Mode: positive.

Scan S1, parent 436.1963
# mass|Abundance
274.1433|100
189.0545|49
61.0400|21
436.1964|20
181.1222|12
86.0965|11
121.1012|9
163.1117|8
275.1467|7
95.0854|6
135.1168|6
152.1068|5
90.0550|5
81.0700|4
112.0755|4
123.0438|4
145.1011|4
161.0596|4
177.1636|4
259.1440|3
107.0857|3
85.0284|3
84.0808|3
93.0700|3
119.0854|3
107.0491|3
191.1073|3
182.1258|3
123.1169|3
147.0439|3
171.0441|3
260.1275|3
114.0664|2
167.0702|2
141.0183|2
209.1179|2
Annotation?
C22H30NO8+; most likely C22H29NO8 as [M+H]+. No structure assigned. (p = 0.96). Retention 3.2 min.
Peaks: m/z 81.0700 C6H9+; m/z 86.0965 C5H12N+; m/z 90.0550 C3H8NO2+; m/z 95.0854 C7H11+; m/z 112.0755 C6H10NO+; m/z 121.1012 C9H13+; m/z 123.0438 C7H7O2+; m/z 135.1168 C10H15+; m/z 145.1011 C11H13+; m/z 152.1068 C9H14NO+; m/z 163.1117 C11H15O+; m/z 181.1222 C11H17O2+; m/z 189.0545 C11H9O3+; m/z 274.1433 C16H20NO3+; m/z 436.1964 C22H30NO8+ (precursor)

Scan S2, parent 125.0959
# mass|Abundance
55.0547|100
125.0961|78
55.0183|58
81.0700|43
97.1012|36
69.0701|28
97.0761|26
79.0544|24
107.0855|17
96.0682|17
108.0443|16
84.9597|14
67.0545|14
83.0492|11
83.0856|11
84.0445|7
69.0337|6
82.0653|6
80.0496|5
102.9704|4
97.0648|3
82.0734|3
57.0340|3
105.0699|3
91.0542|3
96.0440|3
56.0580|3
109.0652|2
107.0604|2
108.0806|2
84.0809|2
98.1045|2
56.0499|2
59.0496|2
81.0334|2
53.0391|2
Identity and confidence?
Ion formula C8H13O+; adduct and structure open. (p = 1.00). Retention 3.3 min.
Peaks: m/z 55.0183 C3H3O+; m/z 55.0547 C4H7+; m/z 67.0545 C5H7+; m/z 69.0337 C4H5O+; m/z 69.0701 C5H9+; m/z 79.0544 C6H7+; m/z 81.0700 C6H9+; m/z 83.0492 C5H7O+; m/z 83.0856 C6H11+; m/z 97.1012 C7H13+; m/z 107.0855 C8H11+; m/z 125.0961 C8H13O+ (precursor)

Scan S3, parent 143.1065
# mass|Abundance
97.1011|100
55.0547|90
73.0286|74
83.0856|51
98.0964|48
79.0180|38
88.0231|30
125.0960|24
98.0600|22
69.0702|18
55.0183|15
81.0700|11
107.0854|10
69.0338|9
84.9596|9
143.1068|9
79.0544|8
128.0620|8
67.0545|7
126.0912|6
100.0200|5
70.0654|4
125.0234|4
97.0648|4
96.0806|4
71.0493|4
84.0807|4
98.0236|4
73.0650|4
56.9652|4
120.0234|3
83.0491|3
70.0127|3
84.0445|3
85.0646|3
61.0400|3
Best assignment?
C8H15O2+; most likely C8H14O2 as [M+H]+. No structure assigned. (p = 0.90). Retention 3.3 min.
Structure candidates for C8H14O2 [M+H]+, most likely first: CCCC1CCCC(=O)O1, p=8%; gamma-Octanolactone, CCCCC1CCC(=O)O1, p=8%; 6,6-dimethyloxepan-2-one, CC1(C)CCCC(=O)OC1, p=3%; something else, p=81%
Peaks: m/z 55.0183 C3H3O+; m/z 55.0547 C4H7+; m/z 67.0545 C5H7+; m/z 69.0338 C4H5O+; m/z 69.0702 C5H9+; m/z 71.0493 C4H7O+; m/z 73.0286 C3H5O2+; m/z 79.0544 C6H7+; m/z 81.0700 C6H9+; m/z 83.0856 C6H11+; m/z 97.0648 C6H9O+; m/z 97.1011 C7H13+; m/z 107.0854 C8H11+; m/z 125.0960 C8H13O+; m/z 143.1068 C8H15O2+ (precursor)

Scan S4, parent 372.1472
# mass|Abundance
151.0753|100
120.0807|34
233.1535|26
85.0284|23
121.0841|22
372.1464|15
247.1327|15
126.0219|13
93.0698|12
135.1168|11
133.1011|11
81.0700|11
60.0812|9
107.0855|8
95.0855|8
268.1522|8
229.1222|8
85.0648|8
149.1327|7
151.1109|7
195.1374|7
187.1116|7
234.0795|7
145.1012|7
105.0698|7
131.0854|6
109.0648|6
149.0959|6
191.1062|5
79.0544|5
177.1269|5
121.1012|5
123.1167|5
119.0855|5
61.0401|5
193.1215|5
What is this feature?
C17H26NO6S+; most likely C17H25NO6S as [M+H]+. No structure assigned. (p = 0.94). Retention 3.3 min.
Structure candidates for C17H25NO6S [M+H]+, most likely first: Cc1c(O)cc2c(c1C)OC(C)(CCC(=O)NCCS(=O)(=O)O)CC2 (in silico), p=21%; something else, p=79%
Peaks: m/z 60.0812 C3H10N+; m/z 79.0544 C6H7+; m/z 81.0700 C6H9+; m/z 85.0284 C4H5O2+; m/z 85.0648 C5H9O+; m/z 93.0698 C7H9+; m/z 95.0855 C7H11+; m/z 105.0698 C8H9+; m/z 107.0855 C8H11+; m/z 109.0648 C7H9O+; m/z 119.0855 C9H11+; m/z 120.0807 C8H10N+; m/z 121.1012 C9H13+; m/z 123.1167 C9H15+; m/z 126.0219 C2H8NO3S+; m/z 131.0854 C10H11+; m/z 133.1011 C10H13+; m/z 135.1168 C10H15+; m/z 145.1012 C11H13+; m/z 149.0959 C10H13O+; m/z 149.1327 C11H17+; m/z 151.0753 C9H11O2+; m/z 151.1109 C10H15O+; m/z 177.1269 C12H17O+; m/z 187.1116 C13H15O+; m/z 191.1062 C12H15O2+; m/z 193.1215 C12H17O2+; m/z 195.1374 C12H19O2+; m/z 229.1222 C15H17O2+; m/z 233.1535 C15H21O2+; m/z 234.0795 C9H16NO4S+; m/z 247.1327 C15H19O3+; m/z 372.1464 C17H26NO6S+ (precursor)

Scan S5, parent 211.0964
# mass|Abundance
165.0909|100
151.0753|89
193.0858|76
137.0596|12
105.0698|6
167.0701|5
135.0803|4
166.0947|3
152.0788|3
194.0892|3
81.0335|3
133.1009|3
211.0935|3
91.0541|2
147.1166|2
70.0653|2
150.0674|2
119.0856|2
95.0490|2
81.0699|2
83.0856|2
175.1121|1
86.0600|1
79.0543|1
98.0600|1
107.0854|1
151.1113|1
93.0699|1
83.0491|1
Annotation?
Ion formula C11H15O4+; adduct and structure open. (p = 1.00). Retention 3.3 min.
Peaks: m/z 105.0698 C8H9+; m/z 137.0596 C8H9O2+; m/z 151.0753 C9H11O2+; m/z 165.0909 C10H13O2+; m/z 167.0701 C9H11O3+; m/z 193.0858 C11H13O3+

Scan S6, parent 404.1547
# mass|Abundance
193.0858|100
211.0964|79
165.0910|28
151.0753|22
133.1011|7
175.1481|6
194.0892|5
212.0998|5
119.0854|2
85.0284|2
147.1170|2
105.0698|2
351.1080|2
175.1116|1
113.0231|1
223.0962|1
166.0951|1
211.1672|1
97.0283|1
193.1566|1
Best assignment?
Ion formula C17H26NO10+; adduct and structure open. (p = 1.00). Retention 3.3 min.
Peaks: m/z 133.1011 C10H13+; m/z 151.0753 C9H11O2+; m/z 165.0910 C10H13O2+; m/z 175.1481 C13H19+; m/z 193.0858 C11H13O3+; m/z 211.0964 C11H15O4+

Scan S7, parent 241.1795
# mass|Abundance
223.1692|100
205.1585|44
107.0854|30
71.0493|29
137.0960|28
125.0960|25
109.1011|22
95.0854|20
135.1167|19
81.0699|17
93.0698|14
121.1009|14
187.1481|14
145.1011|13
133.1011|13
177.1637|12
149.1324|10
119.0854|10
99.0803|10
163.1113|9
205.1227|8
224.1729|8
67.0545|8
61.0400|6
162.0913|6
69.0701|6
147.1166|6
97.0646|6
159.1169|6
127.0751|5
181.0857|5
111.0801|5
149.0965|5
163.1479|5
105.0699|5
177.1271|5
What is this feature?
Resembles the [M+H]+ spectrum of FA 18:2;O (m/z 297.2424); the precursor differs by -C4H8. Formula C14H24O3, [M+H]+. The scaffold is a hypothesis. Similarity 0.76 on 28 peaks. Retention 3.3 min.
Peaks: m/z 67.0545 C5H7+; m/z 71.0493 C4H7O+; m/z 81.0699 C6H9+; m/z 93.0698 C7H9+; m/z 95.0854 C7H11+; m/z 97.0646 C6H9O+; m/z 99.0803 C6H11O+; m/z 105.0699 C8H9+; m/z 107.0854 C8H11+; m/z 109.1011 C8H13+; m/z 111.0801 C7H11O+; m/z 119.0854 C9H11+; m/z 121.1009 C9H13+; m/z 125.0960 C8H13O+; m/z 135.1167 C10H15+; m/z 145.1011 C11H13+; m/z 147.1166 C11H15+; m/z 149.1324 C11H17+; m/z 159.1169 C12H15+; m/z 163.1113 C11H15O+; m/z 163.1479 C12H19+; m/z 177.1637 C13H21+; m/z 187.1481 C14H19+; m/z 205.1585 C14H21O+; m/z 223.1692 C14H23O2+

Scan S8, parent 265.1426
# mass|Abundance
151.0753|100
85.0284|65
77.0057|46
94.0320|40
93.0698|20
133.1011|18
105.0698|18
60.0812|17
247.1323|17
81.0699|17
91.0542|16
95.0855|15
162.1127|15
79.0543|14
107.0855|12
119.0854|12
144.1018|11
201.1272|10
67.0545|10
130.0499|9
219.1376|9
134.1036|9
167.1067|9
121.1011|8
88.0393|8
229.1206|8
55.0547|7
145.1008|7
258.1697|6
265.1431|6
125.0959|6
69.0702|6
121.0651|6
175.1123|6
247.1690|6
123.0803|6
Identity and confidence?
Ion formula C15H21O4+; adduct and structure open. (p = 0.99). Retention 3.4 min.
Peaks: m/z 55.0547 C4H7+; m/z 67.0545 C5H7+; m/z 69.0702 C5H9+; m/z 79.0543 C6H7+; m/z 81.0699 C6H9+; m/z 85.0284 C4H5O2+; m/z 91.0542 C7H7+; m/z 93.0698 C7H9+; m/z 95.0855 C7H11+; m/z 105.0698 C8H9+; m/z 107.0855 C8H11+; m/z 119.0854 C9H11+; m/z 121.0651 C8H9O+; m/z 121.1011 C9H13+; m/z 123.0803 C8H11O+; m/z 125.0959 C8H13O+; m/z 133.1011 C10H13+; m/z 145.1008 C11H13+; m/z 151.0753 C9H11O2+; m/z 167.1067 C10H15O2+; m/z 175.1123 C12H15O+; m/z 201.1272 C14H17O+; m/z 219.1376 C14H19O2+; m/z 247.1323 C15H19O3+; m/z 265.1431 C15H21O4+ (precursor)

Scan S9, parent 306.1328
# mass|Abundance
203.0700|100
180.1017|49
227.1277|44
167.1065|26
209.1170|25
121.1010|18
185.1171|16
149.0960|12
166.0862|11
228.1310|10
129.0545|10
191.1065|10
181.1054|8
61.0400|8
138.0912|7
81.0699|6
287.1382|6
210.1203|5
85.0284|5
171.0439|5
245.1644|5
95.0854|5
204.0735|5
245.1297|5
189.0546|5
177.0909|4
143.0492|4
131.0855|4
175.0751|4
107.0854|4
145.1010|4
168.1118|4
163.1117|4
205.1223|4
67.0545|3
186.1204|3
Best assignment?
Ion formula C16H20NO5+; adduct and structure open. (p = 0.93). Retention 3.4 min.
Peaks: m/z 81.0699 C6H9+; m/z 85.0284 C4H5O2+; m/z 95.0854 C7H11+; m/z 107.0854 C8H11+; m/z 121.1010 C9H13+; m/z 129.0545 C6H9O3+; m/z 131.0855 C10H11+; m/z 138.0912 C8H12NO+; m/z 143.0492 C10H7O+; m/z 145.1010 C11H13+; m/z 149.0960 C10H13O+; m/z 166.0862 C9H12NO2+; m/z 167.1065 C10H15O2+; m/z 171.0439 C11H7O2+; m/z 175.0751 C11H11O2+; m/z 177.0909 C11H13O2+; m/z 180.1017 C10H14NO2+; m/z 185.1171 C10H17O3+; m/z 189.0546 C11H9O3+; m/z 191.1065 C12H15O2+; m/z 203.0700 C12H11O3+; m/z 209.1170 C12H17O3+

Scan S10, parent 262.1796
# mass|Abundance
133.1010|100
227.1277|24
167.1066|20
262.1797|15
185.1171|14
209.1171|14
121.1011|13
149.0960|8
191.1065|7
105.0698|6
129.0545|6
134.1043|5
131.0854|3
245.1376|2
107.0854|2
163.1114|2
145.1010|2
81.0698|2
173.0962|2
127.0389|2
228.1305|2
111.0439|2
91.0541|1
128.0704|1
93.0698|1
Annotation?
Ion formula C16H24NO2+; adduct and structure open. (p = 0.98). Retention 3.4 min.
Peaks: m/z 105.0698 C8H9+; m/z 121.1011 C9H13+; m/z 133.1010 C10H13+; m/z 149.0960 C10H13O+; m/z 167.1066 C10H15O2+; m/z 191.1065 C12H15O2+; m/z 262.1797 C16H24NO2+ (precursor)

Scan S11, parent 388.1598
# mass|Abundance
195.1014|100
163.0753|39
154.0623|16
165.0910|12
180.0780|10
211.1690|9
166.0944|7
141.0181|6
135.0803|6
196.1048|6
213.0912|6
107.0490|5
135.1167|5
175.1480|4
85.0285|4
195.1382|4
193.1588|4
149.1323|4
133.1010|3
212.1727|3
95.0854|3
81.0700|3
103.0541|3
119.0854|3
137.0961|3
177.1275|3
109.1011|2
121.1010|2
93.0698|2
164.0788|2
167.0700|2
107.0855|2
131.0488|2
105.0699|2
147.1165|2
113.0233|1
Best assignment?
C17H26NO9+; most likely C17H22O9 as [M+NH4]+. No structure assigned. (p = 0.99). Retention 3.4 min.
Peaks: m/z 85.0285 C4H5O2+; m/z 107.0490 C7H7O+; m/z 135.0803 C9H11O+; m/z 135.1167 C10H15+; m/z 141.0181 C6H5O4+; m/z 154.0623 C8H10O3+•; m/z 163.0753 C10H11O2+; m/z 165.0910 C10H13O2+; m/z 175.1480 C13H19+; m/z 195.1014 C11H15O3+; m/z 211.1690 C13H23O2+; m/z 213.0912 C14H13O2+

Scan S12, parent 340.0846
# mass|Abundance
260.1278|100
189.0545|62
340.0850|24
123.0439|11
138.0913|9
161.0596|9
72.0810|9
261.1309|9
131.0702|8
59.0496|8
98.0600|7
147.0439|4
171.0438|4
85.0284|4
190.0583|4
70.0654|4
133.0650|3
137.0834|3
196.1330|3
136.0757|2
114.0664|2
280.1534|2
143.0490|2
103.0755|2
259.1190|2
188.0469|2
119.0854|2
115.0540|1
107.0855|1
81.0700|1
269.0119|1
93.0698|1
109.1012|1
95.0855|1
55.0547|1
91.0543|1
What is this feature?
C15H18NO6S+; most likely C15H17NO6S as [M+H]+. No structure assigned. (p = 0.92). Retention 3.5 min.
Structure candidates for C15H17NO6S [M+H]+, most likely first: O=C(C=CC=Cc1ccc(OS(=O)(=O)O)c(O)c1)N1CCCC1 (in silico), p=5%; O=C(C=CC=Cc1ccc(O)c(OS(=O)(=O)O)c1)N1CCCC1 (in silico), p=5%; something else, p=90%
Peaks: m/z 59.0496 C3H7O+; m/z 72.0810 C4H10N+; m/z 98.0600 C5H8NO+; m/z 123.0439 C7H7O2+; m/z 131.0702 C6H11O3+; m/z 138.0913 C8H12NO+; m/z 147.0439 C9H7O2+; m/z 161.0596 C10H9O2+; m/z 171.0438 C11H7O2+; m/z 189.0545 C11H9O3+; m/z 260.1278 C15H18NO3+; m/z 340.0850 C15H18NO6S+ (precursor)

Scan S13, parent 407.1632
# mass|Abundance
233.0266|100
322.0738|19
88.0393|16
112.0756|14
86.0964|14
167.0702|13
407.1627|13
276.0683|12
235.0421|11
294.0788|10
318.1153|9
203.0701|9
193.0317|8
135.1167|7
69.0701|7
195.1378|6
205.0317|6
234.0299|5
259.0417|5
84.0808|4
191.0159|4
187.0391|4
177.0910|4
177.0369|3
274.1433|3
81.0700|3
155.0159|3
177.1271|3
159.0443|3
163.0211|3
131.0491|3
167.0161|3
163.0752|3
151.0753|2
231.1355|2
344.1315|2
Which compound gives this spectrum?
C20H27N2O5S+; most likely C20H26N2O5S as [M+H]+. No structure assigned. (p = 0.95). Retention 3.5 min.
Peaks: m/z 69.0701 C5H9+; m/z 86.0964 C5H12N+; m/z 88.0393 C3H6NO2+; m/z 112.0756 C6H10NO+; m/z 135.1167 C10H15+; m/z 167.0702 C9H11O3+; m/z 193.0317 C10H9O2S+; m/z 195.1378 C12H19O2+; m/z 203.0701 C12H11O3+; m/z 205.0317 C11H9O2S+; m/z 233.0266 C12H9O3S+; m/z 235.0421 C12H11O3S+; m/z 259.0417 C14H11O3S+; m/z 276.0683 C14H14NO3S+; m/z 294.0788 C14H16NO4S+; m/z 318.1153 C17H20NO3S+; m/z 322.0738 C15H16NO5S+; m/z 407.1627 C20H27N2O5S+ (precursor)

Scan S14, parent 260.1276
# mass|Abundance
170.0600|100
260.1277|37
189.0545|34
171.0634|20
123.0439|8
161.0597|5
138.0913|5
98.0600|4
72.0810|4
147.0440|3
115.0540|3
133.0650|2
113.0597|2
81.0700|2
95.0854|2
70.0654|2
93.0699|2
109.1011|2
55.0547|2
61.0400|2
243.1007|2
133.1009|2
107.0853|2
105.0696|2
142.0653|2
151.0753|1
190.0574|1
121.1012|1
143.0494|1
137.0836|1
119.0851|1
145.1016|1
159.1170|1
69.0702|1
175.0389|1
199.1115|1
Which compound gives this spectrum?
C15H18NO3+; most likely C15H17NO3 as [M+H]+. No structure assigned. (p = 0.99). Retention 3.5 min.
Structure candidates for C15H17NO3 [M+H]+, most likely first: O=C(C=CC=Cc1ccc(O)c(O)c1)N1CCCC1 (in silico), p=11%; something else, p=89%
Peaks: m/z 72.0810 C4H10N+; m/z 98.0600 C5H8NO+; m/z 123.0439 C7H7O2+; m/z 138.0913 C8H12NO+; m/z 161.0597 C10H9O2+; m/z 170.0600 C11H8NO+; m/z 189.0545 C11H9O3+; m/z 260.1277 C15H18NO3+ (precursor)

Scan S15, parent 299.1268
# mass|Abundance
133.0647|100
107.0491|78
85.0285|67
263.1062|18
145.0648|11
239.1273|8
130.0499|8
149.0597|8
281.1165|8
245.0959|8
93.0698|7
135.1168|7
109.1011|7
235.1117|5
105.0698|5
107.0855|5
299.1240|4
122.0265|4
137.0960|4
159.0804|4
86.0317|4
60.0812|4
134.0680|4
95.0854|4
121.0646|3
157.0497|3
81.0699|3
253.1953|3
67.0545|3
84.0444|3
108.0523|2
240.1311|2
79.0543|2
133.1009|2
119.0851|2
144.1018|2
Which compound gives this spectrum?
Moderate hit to Enterolactone, O=C1OCC(Cc2cccc(O)c2)C1Cc1cccc(O)c1; C18H18O4 as [M+H]+. The formula is firmer than the structure. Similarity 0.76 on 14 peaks. Retention 3.5 min.
Peaks: m/z 79.0543 C6H7+; m/z 105.0698 C8H9+; m/z 107.0491 C7H7O+; m/z 121.0646 C8H9O+; m/z 133.0647 C9H9O+; m/z 145.0648 C10H9O+; m/z 149.0597 C9H9O2+; m/z 159.0804 C11H11O+; m/z 235.1117 C17H15O+; m/z 245.0959 C18H13O+; m/z 263.1062 C18H15O2+; m/z 281.1165 C18H17O3+

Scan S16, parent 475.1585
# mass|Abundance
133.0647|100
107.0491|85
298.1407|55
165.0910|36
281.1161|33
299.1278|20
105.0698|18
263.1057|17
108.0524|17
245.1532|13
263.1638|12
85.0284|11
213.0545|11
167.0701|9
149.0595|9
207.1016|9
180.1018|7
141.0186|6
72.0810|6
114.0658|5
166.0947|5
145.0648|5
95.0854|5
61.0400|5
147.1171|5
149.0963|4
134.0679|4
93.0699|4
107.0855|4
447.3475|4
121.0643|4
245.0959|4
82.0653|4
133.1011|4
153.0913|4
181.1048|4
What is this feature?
C24H27O10+; most likely C24H26O10 as [M+H]+. No structure assigned. (p = 0.92). Retention 3.5 min.
Structure candidates for C24H26O10 [M+H]+, most likely first: Enterolactone 3''-glucuronide, O=C1OCC(Cc2cccc(OC3OC(C(=O)O)C(O)C(O)C3O)c2)C1Cc1cccc(O)c1, p=13%; Enterolactone 3'-glucuronide, O=C1OCC(Cc2cccc(O)c2)C1Cc1cccc(OC2OC(C(=O)O)C(O)C(O)C2O)c1, p=10%; something else, p=77%
Peaks: m/z 85.0284 C4H5O2+; m/z 93.0699 C7H9+; m/z 95.0854 C7H11+; m/z 105.0698 C8H9+; m/z 107.0491 C7H7O+; m/z 107.0855 C8H11+; m/z 121.0643 C8H9O+; m/z 133.0647 C9H9O+; m/z 141.0186 C6H5O4+; m/z 145.0648 C10H9O+; m/z 147.1171 C11H15+; m/z 149.0595 C9H9O2+; m/z 149.0963 C10H13O+; m/z 165.0910 C10H13O2+; m/z 167.0701 C9H11O3+; m/z 207.1016 C12H15O3+; m/z 213.0545 C13H9O3+; m/z 245.1532 C16H21O2+; m/z 263.1057 C18H15O2+; m/z 263.1638 C16H23O3+; m/z 281.1161 C18H17O3+; m/z 298.1407 C15H22O6+•; m/z 299.1278 C18H19O4+

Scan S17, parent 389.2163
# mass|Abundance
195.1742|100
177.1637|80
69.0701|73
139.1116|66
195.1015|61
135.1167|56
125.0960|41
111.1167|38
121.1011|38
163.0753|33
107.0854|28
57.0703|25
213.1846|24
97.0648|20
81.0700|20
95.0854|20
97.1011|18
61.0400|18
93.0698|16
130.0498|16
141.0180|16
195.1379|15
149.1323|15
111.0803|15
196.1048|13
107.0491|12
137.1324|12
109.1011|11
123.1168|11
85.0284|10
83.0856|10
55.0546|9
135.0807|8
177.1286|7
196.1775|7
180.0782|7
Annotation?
C19H33O8+; most likely C19H32O8 as [M+H]+. No structure assigned. (p = 0.75). Retention 3.5 min.
Peaks: m/z 55.0546 C4H7+; m/z 57.0703 C4H9+; m/z 69.0701 C5H9+; m/z 81.0700 C6H9+; m/z 83.0856 C6H11+; m/z 85.0284 C4H5O2+; m/z 93.0698 C7H9+; m/z 95.0854 C7H11+; m/z 97.0648 C6H9O+; m/z 97.1011 C7H13+; m/z 107.0491 C7H7O+; m/z 107.0854 C8H11+; m/z 109.1011 C8H13+; m/z 111.0803 C7H11O+; m/z 111.1167 C8H15+; m/z 121.1011 C9H13+; m/z 123.1168 C9H15+; m/z 125.0960 C8H13O+; m/z 135.0807 C9H11O+; m/z 135.1167 C10H15+; m/z 137.1324 C10H17+; m/z 139.1116 C9H15O+; m/z 141.0180 C6H5O4+; m/z 149.1323 C11H17+; m/z 163.0753 C10H11O2+; m/z 177.1637 C13H21+; m/z 195.1015 C11H15O3+; m/z 195.1379 C12H19O2+; m/z 195.1742 C13H23O+; m/z 213.1846 C13H25O2+

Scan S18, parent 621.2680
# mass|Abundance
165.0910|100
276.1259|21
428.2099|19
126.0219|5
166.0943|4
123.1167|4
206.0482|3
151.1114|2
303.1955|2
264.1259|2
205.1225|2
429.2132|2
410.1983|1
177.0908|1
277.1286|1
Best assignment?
Not annotated. Retention 3.6 min.

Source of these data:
Organism or sample type: Homo sapiens
Acquired on: Q Exactive
Preparation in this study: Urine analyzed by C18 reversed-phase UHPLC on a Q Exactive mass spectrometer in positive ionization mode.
Clinical group: healthy
Material: urine
Method: C18 RP-UHPLC positive mode, Q Exactive
Title: SEED Grants - - Urine
Tags: GNPS, Urine, SEED Grants, Metabolomics
Accession: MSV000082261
